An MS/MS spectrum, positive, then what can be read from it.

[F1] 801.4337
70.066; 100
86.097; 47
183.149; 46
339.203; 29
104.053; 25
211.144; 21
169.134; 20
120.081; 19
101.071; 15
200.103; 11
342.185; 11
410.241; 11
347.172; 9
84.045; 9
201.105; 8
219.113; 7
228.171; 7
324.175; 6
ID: C39H61N8O8S+; most likely C39H60N8O8S as [M+H]+. No structure assigned. Likely class: Carboxylic acids and derivatives. Estimated probability 0.95. Retention time: 4.2 min.
Peak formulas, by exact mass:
- m/z 70.066 C4H8N+
- m/z 84.045 C4H6NO+
- m/z 86.097 C5H12N+
- m/z 101.071 C4H9N2O+
- m/z 104.053 C4H10NS+
- m/z 120.081 C8H10N+
- m/z 169.134 C9H17N2O+
- m/z 183.149 C10H19N2O+
- m/z 200.103 C8H14N3O3+
- m/z 228.171 C11H22N3O2+
- m/z 339.203 C16H27N4O4+
- m/z 410.241 C19H32N5O5+

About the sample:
Acquired on: Q Exactive
Treatment: iron added
Run type: medium control
Dataset: Cheese culture extracts 20190516
